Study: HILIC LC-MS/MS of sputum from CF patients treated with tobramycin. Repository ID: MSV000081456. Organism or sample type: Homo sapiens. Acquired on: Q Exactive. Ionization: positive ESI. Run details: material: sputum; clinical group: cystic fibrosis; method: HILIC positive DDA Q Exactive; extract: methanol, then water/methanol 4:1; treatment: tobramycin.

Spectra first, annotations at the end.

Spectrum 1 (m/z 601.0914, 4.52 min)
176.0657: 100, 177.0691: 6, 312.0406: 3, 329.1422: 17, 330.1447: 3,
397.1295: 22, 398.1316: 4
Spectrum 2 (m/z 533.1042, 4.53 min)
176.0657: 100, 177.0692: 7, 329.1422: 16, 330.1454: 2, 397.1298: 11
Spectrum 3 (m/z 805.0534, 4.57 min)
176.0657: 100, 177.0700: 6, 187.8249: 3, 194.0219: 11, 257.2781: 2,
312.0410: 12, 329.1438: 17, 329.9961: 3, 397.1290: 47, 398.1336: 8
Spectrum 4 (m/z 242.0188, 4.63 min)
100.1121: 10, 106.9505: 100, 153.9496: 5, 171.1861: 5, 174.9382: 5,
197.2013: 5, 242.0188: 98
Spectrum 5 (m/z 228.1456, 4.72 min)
98.0600: 4 [C5H8NO+], 141.1022: 21 [C7H13N2O+ (C2H5N3O lost)], 169.0972: 100 [C8H13N2O2+ (CH5N3 lost)], 170.1008: 5, 211.1190: 8 [C9H15N4O2+ (NH3 lost)],
211.1435: 7, 228.1457: 75 [C9H18N5O2+ precursor]
Spectrum 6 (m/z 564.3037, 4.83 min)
86.0965: 77 [C5H12N+], 120.0808: 100 [C8H10N+], 121.9971: 6, 286.1394: 26 [C12H20N3O5+], 320.1241: 11 [C15H18N3O5+],
372.8258: 6, 387.2047: 10 [C22H29NO5+•], 405.2125: 40 [C20H29N4O5+], 433.2083: 8 [C21H29N4O6+], 564.3043: 11 [C27H42N5O8+ precursor]
Spectrum 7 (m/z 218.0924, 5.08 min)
80.0496: 9 [C5H6N+], 86.0965: 35, 95.0603: 29 [C5H7N2+], 121.9834: 5, 138.0994: 6,
145.0757: 8 [C9H9N2+ (C2H3NO2 lost)], 157.0755: 5 [C10H9N2+ (CH3NO2 lost)], 167.1154: 6, 174.1026: 100 [C10H12N3+ (CO2 lost)], 175.1053: 11,
208.0255: 5, 218.0930: 40 [C11H12N3O2+ precursor]
Spectrum 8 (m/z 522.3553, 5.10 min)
86.0964: 18 [C5H12N+], 104.1068: 75 [C5H14NO+], 105.1105: 5, 124.9999: 6 [C2H6O4P+], 184.0732: 100 [C5H15NO4P+],
185.0770: 6, 504.3479: 7, 505.3478: 2, 522.3544: 16 [C26H53NO7P+ precursor]
Spectrum 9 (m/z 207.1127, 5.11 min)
98.0600: 8 [C5H8NO+], 120.0807: 100 [C8H10N+ (C3H5NO2 lost)], 121.0840: 13, 131.0490: 3, 144.0654: 20,
161.1074: 21 [C10H13N2+ (CH2O2 lost)], 166.0526: 3, 166.0862: 23 [C9H12NO2+ (C2H3N lost)], 207.1127: 79 [C11H15N2O2+ precursor]
Spectrum 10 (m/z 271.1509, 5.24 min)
96.0591: 5, 132.8712: 5, 153.0660: 13 [C7H9N2O2+], 195.0763: 78, 211.1201: 9,
212.1018: 43 [C7H12N6O2+•], 254.1243: 12 [C10H16N5O3+ (NH3 lost)], 271.1505: 100 [C10H19N6O3+ precursor]
Spectrum 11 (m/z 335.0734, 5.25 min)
81.0336: 4 [C5H5O+], 85.8833: 3, 98.9841: 100 [H4O4P+], 109.0286: 8 [C6H5O2+], 115.0227: 4,
146.0388: 3, 163.0608: 4 [C6H11O5+], 173.0213: 22 [C3H10O6P+], 189.0871: 20, 242.8600: 3,
261.0370: 26 [C6H14O9P+ (C3H6O2 lost)], 270.8907: 26, 335.0743: 5 [C9H20O11P+ precursor]
Spectrum 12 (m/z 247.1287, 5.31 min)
84.0445: 8 [C4H6NO+], 86.0965: 100 [C5H12N+], 88.0394: 37 [C3H6NO2+], 102.0550: 6, 130.0501: 8,
132.1018: 63 [C6H14NO2+], 141.1020: 30 [C7H13N2O+], 148.0604: 88, 166.0867: 14 [C9H12NO2+ (CH7NO3 lost)], 183.1125: 28 [C9H15N2O2+ (CH2O2 + H2O lost)],
187.1076: 8 [C8H15N2O3+ (C2H4O2 lost)], 188.1100: 5, 201.1229: 94 [C9H17N2O3+ (CH2O2 lost)], 212.0919: 10 [C10H14NO4+ (H2O + NH3 lost)], 229.1179: 10 [C10H17N2O4+ (H2O lost)],
247.1276: 39 [C10H19N2O5+ precursor]
Spectrum 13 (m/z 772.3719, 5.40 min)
86.0965: 95 [C5H12N+], 148.0602: 7 [C5H10NO4+], 171.1122: 5 [C8H15N2O2+], 173.0567: 12 [C7H5N6+], 183.1492: 100 [C10H19N2O+],
184.1520: 5, 211.1439: 64 [C11H19N2O2+], 214.1546: 4, 227.1018: 7 [C10H15N2O4+], 245.0763: 5 [C9H13N2O6+],
261.1455: 25 [C12H17N6O+], 282.1084: 4 [C12H16N3O5+], 286.1402: 17, 352.1476: 5, 358.1973: 77 [C16H28N3O6+],
359.2006: 19, 370.1609: 5, 450.2711: 4 [C22H36N5O5+], 512.2346: 4, 625.3237: 5,
626.3171: 4, 772.3716: 46 [C33H54N7O14+ precursor]
Spectrum 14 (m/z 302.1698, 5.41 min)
86.0600: 25 [C4H8NO+], 86.0967: 11 [C5H12N+], 189.0869: 100 [C7H13N2O4+], 190.0902: 6, 201.7727: 3,
203.1026: 4, 227.1385: 5 [C11H19N2O3+ (C2H5NO2 lost)], 302.1706: 7 [C13H24N3O5+ precursor]
Spectrum 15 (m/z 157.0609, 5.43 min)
83.0609: 5 [C4H7N2+ (C2H2O3 lost)], 84.0445: 89 [C4H6NO+ (C2H3NO2 lost)], 86.0599: 4 [C4H8NO+ (C2HNO2 lost)], 86.0965: 32, 96.8897: 3,
98.0964: 20, 100.1124: 4, 102.0548: 5 [C4H8NO2+ (C2HNO lost)], 111.0553: 16 [C5H7N2O+ (CH2O2 lost)], 111.0917: 7,
112.1120: 86, 115.0866: 3, 116.0708: 14, 129.0656: 3, 130.0497: 71 [C5H8NO3+ (HCN lost)],
139.0501: 4 [C6H7N2O2+ (H2O lost)], 157.0610: 100 [C6H9N2O3+ precursor]
Spectrum 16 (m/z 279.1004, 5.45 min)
84.0445: 42 [C4H6NO+], 102.0549: 8 [C4H8NO2+ (*CCC(N)C(=O)O)], 104.0528: 73 [C4H10NS+], 105.0563: 4, 130.0498: 16 [C5H8NO3+],
133.0317: 70 [C5H9O2S+ (*C(CCSC)C(=O)O)], 134.0352: 5, 150.0583: 100 [C5H12NO2S+], 151.0621: 8, 168.0655: 10 [C8H10NO3+],
170.0631: 2 [C8H12NOS+], 215.9366: 3, 216.0688: 11 [C9H14NO3S+ (CH5NO2 lost)], 262.0730: 8, 279.0999: 13 [C10H19N2O5S+ precursor]
Spectrum 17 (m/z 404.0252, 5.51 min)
86.0964: 3, 97.0285: 5 [C5H5O2+], 113.0345: 92 [C4H5N2O2+], 114.0378: 5, 148.0392: 12 [C8H6NO2+],
163.0500: 10 [C8H7N2O2+], 176.9947: 100 [C5H6O5P+], 191.0451: 13 [C9H7N2O3+], 192.0476: 3, 274.9711: 12 [C5H9O9P2+],
289.0213: 82, 290.0232: 10, 307.0316: 5 [C9H12N2O8P+ (H4NO3P lost)], 386.9989: 94 [C9H13N2O11P2+ (NH3 lost)], 388.0024: 15
Spectrum 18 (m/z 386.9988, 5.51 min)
97.0283: 6 [C5H5O2+], 113.0344: 94 [C4H5N2O2+], 114.0379: 6, 133.0864: 4, 148.0392: 5 [C8H6NO2+],
149.0003: 5 [C4H6O4P+], 163.0508: 8 [C8H7N2O2+], 176.9947: 100 [C5H6O5P+], 177.9978: 5, 191.0445: 6 [C9H7N2O3+],
254.0021: 4, 274.9708: 16, 289.0208: 66, 387.0003: 28 [C9H13N2O11P2+ precursor]
Spectrum 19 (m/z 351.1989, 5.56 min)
84.9417: 2, 113.0708: 13 [C5H9N2O+], 115.0864: 5 [C5H11N2O+], 128.9444: 3, 159.0765: 100 [C6H11N2O3+],
160.0804: 10, 176.1029: 67 [C6H14N3O3+], 177.1059: 4, 208.8524: 3, 343.9751: 3
Spectrum 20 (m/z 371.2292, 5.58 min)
84.0445: 9 [C4H6NO+], 84.0808: 35 [C5H10N+], 86.0966: 9 [C5H12N+], 92.0234: 6 [C4H2N3+], 105.1035: 7,
129.1021: 27 [C6H13N2O+], 130.0859: 48 [C6H12NO2+], 147.1131: 41 [C6H15N2O2+], 197.1281: 38 [C10H17N2O2+], 206.9389: 8,
219.0316: 6, 250.1677: 13 [C14H22N2O2+•], 268.2641: 9, 283.1473: 37, 371.2295: 100 [C17H31N4O5+ precursor]
Spectrum 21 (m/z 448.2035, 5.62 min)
86.0965: 100 [C5H12N+], 87.0998: 7, 106.0497: 5 [C3H8NO3+], 115.0501: 2, 203.0662: 12 [C7H11N2O5+],
221.0771: 16 [C7H13N2O6+], 228.1332: 14 [C10H18N3O3+], 229.1183: 8 [C10H17N2O4+], 343.1619: 7 [C14H23N4O6+]
Spectrum 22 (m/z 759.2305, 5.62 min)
84.0441: 5 [C4H6NO+], 104.0195: 6, 126.0550: 32 [C6H8NO2+], 138.0547: 100 [C7H8NO2+], 141.0184: 9 [C6H5O4+],
144.0656: 12 [C6H10NO3+], 168.0658: 32 [C8H10NO3+], 186.0764: 47 [C8H12NO4+], 204.0860: 12 [C8H14NO5+], 222.0976: 5 [C8H16NO6+],
238.8367: 5, 267.7361: 5, 362.1102: 20 [C17H18N2O7+•], 420.6761: 5
Spectrum 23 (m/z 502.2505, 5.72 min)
102.0549: 17 [C4H8NO2+], 120.0655: 14 [C4H10NO3+], 129.1023: 37 [C6H13N2O+], 130.1063: 2, 157.0971: 17 [C7H13N2O2+],
181.0975: 6 [C9H13N2O2+], 199.1084: 7 [C9H15N2O3+], 209.0922: 7 [C10H13N2O3+], 217.1183: 100 [C9H17N2O4+], 218.1213: 13,
310.1396: 2
Spectrum 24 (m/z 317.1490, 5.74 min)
213.0901: 8 [C14H13O2+], 223.0746: 4 [C15H11O2+ (C2H10N2O2 lost)], 237.0910: 66 [C16H13O2+ (CH8N2O2 lost)], 238.0931: 11, 238.9130: 3,
239.1067: 15 [C16H15O2+ (CH6N2O2 lost)], 241.0851: 17 [C15H13O3+ (C2H8N2O lost)], 242.9599: 6, 254.1170: 100 [C16H16NO2+ (CH5NO2 lost)], 255.1203: 22,
265.0844: 5, 270.9543: 9, 271.9544: 6, 272.1270: 7 [C16H18NO3+ (CH3NO lost)], 283.0956: 17,
300.1220: 93 [C17H18NO4+ (NH3 lost)], 301.1254: 28, 317.1494: 33 [C17H21N2O4+ precursor]
Spectrum 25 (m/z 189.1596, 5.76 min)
84.0808: 68 [C5H10N+], 85.0841: 6, 86.0600: 9 [C4H8NO+], 129.1022: 10 [C6H13N2O+ (C3H8O lost)], 130.0862: 100 [C6H12NO2+ (C3H9N lost)],
131.0897: 8, 147.1125: 5 [C6H15N2O2+ (C3H6 lost)], 172.1331: 21 [C9H18NO2+ (NH3 lost)], 189.1598: 8 [C9H21N2O2+ precursor]

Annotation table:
1 (601.0914): Unassigned.
2 (533.1042): No annotation.
3 (805.0534): Unassigned.
4 (242.0188): Unassigned.
5 (228.1456): C9H18N5O2+; most likely C9H17N5O2 as [M+H]+. No structure assigned. Likely class: Carboxylic acids and derivatives.
Possible structures for C9H17N5O2 [M+H]+ (probability): CC1NC(=O)C(CCCNC(=N)N)NC1=O (in silico) 0.15; not listed 0.85
6 (564.3037): C27H42N5O8+; most likely C27H41N5O8 as [M+H]+. No structure assigned. Likely class: Polypeptides.
7 (218.0924): C11H12N3O2+; most likely C11H11N3O2 as [M+H]+. No structure assigned.
8 (522.3553): Lipid: LPC 18:1 (C26H52NO7P, [M+H]+). Double-bond position and branching are not determined.
9 (207.1127): C11H15N2O2+; most likely C11H14N2O2 as [M+H]+. No structure assigned. Likely class: Carboxylic acids and derivatives.
Possible structures for C11H14N2O2 [M+H]+ (probability): CC(=N)NC(Cc1ccccc1)C(=O)O (in silico) 0.20; not listed 0.80
10 (271.1509): C10H19N6O3+; most likely C10H18N6O3 as [M+H]+. No structure assigned. Likely class: Carboxylic acids and derivatives.
Possible structures for C10H18N6O3 [M+H]+ (probability): N=C(N)NCCCC1NC(=O)C(CC(N)=O)NC1=O (in silico) 0.13; not listed 0.87
11 (335.0734): C9H20O11P+; most likely C9H19O11P as [M+H]+. No structure assigned. Likely class: Glycerophospholipids.
Possible structures for C9H19O11P [M+H]+ (probability): Glycerylphosphoinositol, O=P(O)(OCC(O)CO)OC1C(O)C(O)C(O)C(O)C1O 0.39; O=P(O)(OCC(O)CO)OC1OC(CO)C(O)C(O)C1O 0.04; O=P(O)(OC(CO)CO)OC1C(O)C(O)C(O)C(O)C1O (in silico) 0.03; not listed 0.54
12 (247.1287): Formula C10H18N2O5, ion [M+H]+. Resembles aspartylleucine (CC(C)CC(NC(=O)C(N)CC(=O)O)C(=O)O) but not peak for peak; possibly an isomer. Class: Carboxylic acids and derivatives.
13 (772.3719): C33H54N7O14+; most likely C33H53N7O14 as [M+H]+. No structure assigned. Likely class: Polypeptides.
14 (302.1698): C13H24N3O5+; most likely C13H23N3O5 as [M+H]+. No structure assigned. Likely class: Carboxylic acids and derivatives.
Possible structures for C13H23N3O5 [M+H]+ (probability): CC(C)CC(N)C(=O)N1CC(O)CC1C(=O)NCC(=O)O (in silico) 0.09; CCC(C)C(N)C(=O)N1CC(O)CC1C(=O)NCC(=O)O (in silico) 0.06; not listed 0.85
15 (157.0609): The ion is C6H9N2O3+.
16 (279.1004): Putatively gamma-Glutamylmethionine (C10H18N2O5S, [M+H]+): C(CC(N=C(O)CCC(N)C(=O)O)C(=O)O)SC. Belongs to Organic acids and derivatives > Carboxylic acids and derivatives.
17 (404.0252): C9H16N3O11P2+; most likely C9H12N2O11P2 as [M+NH4]+. No structure assigned.
Possible structures for C9H12N2O11P2 [M+NH4]+ (probability): O=c1ccn(C2OC(COP(=O)(O)O)C3OP(=O)(O)OC32)c(=O)[nH]1 0.33; O=c1ccn(C2OC(COP(=O)(O)OP(=O)(O)O)=CC2O)c(=O)[nH]1 0.06; not listed 0.61
18 (386.9988): C9H13N2O11P2+; most likely C9H12N2O11P2 as [M+H]+. No structure assigned.
19 (351.1989): The ion is C12H27N6O6+. Likely class: Carboxylic acids and derivatives.
20 (371.2292): The ion is C17H31N4O5+. Likely class: Polypeptides.
Possible structures (probability): Pyroglutamylisoleucyllysine, CCC(C)C(NC(=O)C1CCC(=O)N1)C(=O)NC(CCCCN)C(=O)O as [M+H]+ 0.21; PyroGlu-Leu-Lys, CC(C)CC(NC(=O)C1CCC(=O)N1)C(=O)NC(CCCCN)C(=O)O as [M+H]+ 0.07; glutamylisoleucyllysine, CCC(C)C(NC(=O)C(N)CCC(=O)O)C(=O)NC(CCCCN)C(=O)O as [M+H-H2O]+ 0.04; glutamylleucyllysine, CC(C)CC(NC(=O)C(N)CCC(=O)O)C(=O)NC(CCCCN)C(=O)O as [M+H-H2O]+ 0.04; not listed 0.64
21 (448.2035): C17H30N5O9+; most likely C17H29N5O9 as [M+H]+. No structure assigned. Likely class: Polypeptides.
Possible structures for C17H29N5O9 [M+H]+ (probability): CC(C)CC(N)C(=O)NC(CC(N)=O)C(=O)NC(CC(=O)O)C(=O)NC(CO)C(=O)O (in silico) 0.05; CC(C)CC(NC(=O)CNC(=O)CN)C(=O)NC(CC(=O)O)C(=O)NC(CO)C(=O)O (in silico) 0.05; not listed 0.90
22 (759.2305): The ion is C28H43N2O22+. Likely class: Organooxygen compounds.
Possible structures (probability): CC(=O)NC1C(O)OC(CO)C(O)C1OC1OC(C(=O)O)C(OC2OC(CO)C(O)C(OC3OC(C(=O)O)=CC(O)C3O)C2NC(C)=O)C(O)C1O as [M+H]+ 0.18; beta-GlcpA-(1->3)-GlcpNAc-(1->4)-GlcpA-(1->3)-GlcpNAc, CC(=O)NC1C(O)OC(CO)C(O)C1OC1OC(C(=O)O)C(OC2OC(CO)C(O)C(OC3OC(C(=O)O)C(O)C(O)C3O)C2NC(C)=O)C(O)C1O as [M+H-H2O]+ 0.06; CC(=O)NC1C(O)OC(CO)C(OC2OC(C(=O)O)C(OC3OC(CO)C(OC4OC(C(=O)O)=CC(O)C4O)C(O)C3NC(C)=O)C(O)C2O)C1O as [M+H]+ 0.05; not listed 0.71
23 (502.2505): The ion is C21H36N5O9+. Likely class: Polypeptides.
24 (317.1490): The ion is C17H21N2O4+.
25 (189.1596): The ion is C9H21N2O2+. Likely class: Carboxylic acids and derivatives.
